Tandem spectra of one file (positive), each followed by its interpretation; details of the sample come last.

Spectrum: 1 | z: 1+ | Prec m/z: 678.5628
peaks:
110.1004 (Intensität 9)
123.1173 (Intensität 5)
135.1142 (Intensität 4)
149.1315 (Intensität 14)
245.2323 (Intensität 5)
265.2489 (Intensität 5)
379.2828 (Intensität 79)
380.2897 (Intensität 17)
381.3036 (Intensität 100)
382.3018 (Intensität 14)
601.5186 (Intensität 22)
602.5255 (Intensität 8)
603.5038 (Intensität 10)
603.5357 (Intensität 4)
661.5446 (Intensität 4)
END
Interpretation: Tentative composition C41H76NO6+. Elutes at 346 s. Collision energy 20.
Annotated peaks: 661.5446: C41H73O6+ loss of NH3; 603.5357: C39H71O4+ loss of C2H5NO2; 603.5038: C38H67O5+ loss of C3H9NO; 601.5186: C39H69O4+ loss of C2H7NO2; 381.3036: C23H41O4+; 379.2828: C23H39O4+; 123.1173: C9H15+

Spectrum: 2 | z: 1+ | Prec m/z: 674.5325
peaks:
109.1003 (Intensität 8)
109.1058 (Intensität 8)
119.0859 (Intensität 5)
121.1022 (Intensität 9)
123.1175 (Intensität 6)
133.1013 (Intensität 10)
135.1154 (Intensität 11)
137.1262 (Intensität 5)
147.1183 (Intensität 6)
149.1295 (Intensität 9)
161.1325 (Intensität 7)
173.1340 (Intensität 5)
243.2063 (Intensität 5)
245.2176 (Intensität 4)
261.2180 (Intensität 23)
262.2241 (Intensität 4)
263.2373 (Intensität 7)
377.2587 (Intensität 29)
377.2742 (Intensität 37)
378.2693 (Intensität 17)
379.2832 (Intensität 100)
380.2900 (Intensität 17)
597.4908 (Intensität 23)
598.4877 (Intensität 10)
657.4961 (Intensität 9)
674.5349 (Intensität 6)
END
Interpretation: The ion is C41H72NO6+. Likely class: Glycerolipids. Elutes at 306 s. Collision energy 20.
Annotated peaks: 674.5349: C41H72NO6+ (precursor); 598.4877: C38H64NO4+ loss of C3H8O2; 597.4908: C39H65O4+ loss of C2H7NO2; 379.2832: C23H39O4+; 263.2373: C18H31O+; 173.1340: C13H17+; 161.1325: C12H17+; 147.1183: C11H15+; 133.1013: C10H13+; 123.1175: C9H15+; 121.1022: C9H13+; 119.0859: C9H11+; 109.1003: C8H13+

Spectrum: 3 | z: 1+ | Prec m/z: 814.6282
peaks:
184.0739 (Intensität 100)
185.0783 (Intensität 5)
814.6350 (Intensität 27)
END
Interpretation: [M+H]+ of PC 38:2, C46H88NO8P. Elutes at 307 s. Collision energy 20.
Annotated peaks: 814.6350: C46H89NO8P+ (precursor); 184.0739: C5H15NO4P+

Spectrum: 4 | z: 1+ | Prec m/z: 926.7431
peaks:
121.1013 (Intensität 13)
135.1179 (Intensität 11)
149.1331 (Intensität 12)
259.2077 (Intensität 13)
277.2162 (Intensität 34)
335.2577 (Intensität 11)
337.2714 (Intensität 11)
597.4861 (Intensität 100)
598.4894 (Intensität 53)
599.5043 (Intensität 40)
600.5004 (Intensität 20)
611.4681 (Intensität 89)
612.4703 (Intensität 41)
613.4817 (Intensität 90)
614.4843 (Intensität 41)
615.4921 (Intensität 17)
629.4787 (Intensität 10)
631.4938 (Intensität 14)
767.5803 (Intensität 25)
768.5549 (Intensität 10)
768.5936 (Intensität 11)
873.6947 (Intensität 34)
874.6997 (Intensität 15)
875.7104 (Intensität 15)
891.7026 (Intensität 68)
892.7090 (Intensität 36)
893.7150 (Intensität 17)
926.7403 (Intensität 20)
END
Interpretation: The ion is C57H100NO8+. Likely class: Glycerolipids. Elutes at 338 s. Collision energy 20.
Annotated peaks: 926.7403: C57H100NO8+ (precursor); 892.7090: C56H94NO7+ loss of CH6O; 873.6947: C57H93O6+ loss of 2 H2O + NH3; 767.5803: C48H79O7+; 631.4938: C39H67O6+; 629.4787: C39H65O6+; 613.4817: C39H65O5+; 611.4681: C39H63O5+; 600.5004: C38H66NO4+; 599.5043: C39H67O4+; 598.4894: C38H64NO4+; 597.4861: C39H65O4+; 335.2577: C21H35O3+; 277.2162: C18H29O2+; 259.2077: C18H27O+; 149.1331: C11H17+; 135.1179: C10H15+; 121.1013: C9H13+

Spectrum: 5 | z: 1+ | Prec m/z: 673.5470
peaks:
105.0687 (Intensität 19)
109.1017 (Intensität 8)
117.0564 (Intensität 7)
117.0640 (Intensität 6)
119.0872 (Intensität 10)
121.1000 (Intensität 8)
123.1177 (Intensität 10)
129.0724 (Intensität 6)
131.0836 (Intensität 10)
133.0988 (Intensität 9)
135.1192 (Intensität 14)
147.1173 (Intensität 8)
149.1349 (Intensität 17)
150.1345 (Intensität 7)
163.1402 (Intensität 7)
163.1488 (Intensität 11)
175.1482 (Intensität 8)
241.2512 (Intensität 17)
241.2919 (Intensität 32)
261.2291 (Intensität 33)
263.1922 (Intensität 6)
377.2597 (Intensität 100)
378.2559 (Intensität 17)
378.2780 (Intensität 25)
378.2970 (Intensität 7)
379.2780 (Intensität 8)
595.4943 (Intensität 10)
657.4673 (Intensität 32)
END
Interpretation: The ion is C41H73N2O5+. This ion alone may not settle the call. Elutes at 289 s. Collision energy 20.
Annotated peaks: 241.2919: C17H37+; 175.1482: C13H19+; 163.1488: C12H19+; 147.1173: C11H15+; 133.0988: C5H13N2O2+; 123.1177: C9H15+; 119.0872: C9H11+; 117.0564: C5H9O3+; 109.1017: C8H13+

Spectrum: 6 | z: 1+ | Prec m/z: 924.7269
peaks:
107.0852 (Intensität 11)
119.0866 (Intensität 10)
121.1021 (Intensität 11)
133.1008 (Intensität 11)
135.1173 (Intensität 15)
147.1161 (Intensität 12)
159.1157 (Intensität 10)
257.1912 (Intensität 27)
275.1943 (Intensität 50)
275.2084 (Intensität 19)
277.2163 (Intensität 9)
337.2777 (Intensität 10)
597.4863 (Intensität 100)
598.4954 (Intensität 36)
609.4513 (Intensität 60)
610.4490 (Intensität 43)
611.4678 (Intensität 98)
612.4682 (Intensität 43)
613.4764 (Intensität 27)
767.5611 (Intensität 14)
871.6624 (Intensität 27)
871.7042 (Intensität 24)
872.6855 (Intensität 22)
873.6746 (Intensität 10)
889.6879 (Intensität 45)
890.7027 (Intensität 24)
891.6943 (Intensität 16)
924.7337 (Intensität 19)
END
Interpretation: The ion is C57H98NO8+. Likely class: Glycerolipids. Elutes at 330 s. Collision energy 20.
Annotated peaks: 924.7337: C57H98NO8+ (precursor); 889.6879: C57H93O7+ loss of H2O + NH3; 872.6855: C56H90NO6+ loss of CH8O2; 871.7042: C54H95O8+ loss of C3H3N; 611.4678: C39H63O5+; 610.4490: C38H60NO5+; 609.4513: C39H61O5+; 597.4863: C39H65O4+; 277.2163: C18H29O2+; 257.1912: C18H25O+; 147.1161: C11H15+; 135.1173: C10H15+; 133.1008: C10H13+; 121.1021: C9H13+; 119.0866: C9H11+; 107.0852: C8H11+

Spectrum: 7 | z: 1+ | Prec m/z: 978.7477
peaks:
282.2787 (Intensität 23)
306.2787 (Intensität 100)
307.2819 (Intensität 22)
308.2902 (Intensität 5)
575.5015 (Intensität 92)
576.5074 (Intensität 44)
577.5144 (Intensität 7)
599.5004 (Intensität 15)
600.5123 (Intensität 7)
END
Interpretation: Ion C57H105NO9P+, likely [M+H]+ of C57H104NO9P; structure open. Likely class: Glycerophospholipids. Elutes at 354 s. Collision energy 20.
Annotated peaks: 600.5123: C35H71NO4P+; 306.2787: C20H36NO+; 282.2787: C18H36NO+
Possible structures for C57H104NO9P [M+H]+ (probability): CCCCCC=CCC=CCCCCCCCC(=O)NCCOP(=O)(O)OCC(COC(=O)CCCCCCCCCCCCCCC)OC(=O)CCCCCCCC=CCC=CCCCCC, p=0.45; CCCCCC=CCC=CCCCCCCCC(=O)NCCOP(=O)(O)OCC(COC(=O)CCCCCCCC=CCC=CCCCCC)OC(=O)CCCCCCCCCCCCCCC, p=0.25; none of these, p=0.30

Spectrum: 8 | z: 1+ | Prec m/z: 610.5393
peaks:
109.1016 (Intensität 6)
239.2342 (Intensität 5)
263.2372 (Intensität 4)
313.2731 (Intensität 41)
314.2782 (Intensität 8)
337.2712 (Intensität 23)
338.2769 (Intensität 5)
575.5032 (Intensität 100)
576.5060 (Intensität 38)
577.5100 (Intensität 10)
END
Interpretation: The ion is C37H72NO5+. Likely class: Glycerolipids. Elutes at 320 s. Collision energy 20.
Annotated peaks: 575.5032: C37H67O4+ loss of H2O + NH3; 313.2731: C19H37O3+; 263.2372: C18H31O+; 109.1016: C8H13+

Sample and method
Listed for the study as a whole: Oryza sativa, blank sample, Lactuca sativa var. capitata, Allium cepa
Acquired on: Waters Xevo G2 Q-Tof
Sample: strain: B01167; biomaterial provider: National BioResource Project; organism: Glycine soja
Title: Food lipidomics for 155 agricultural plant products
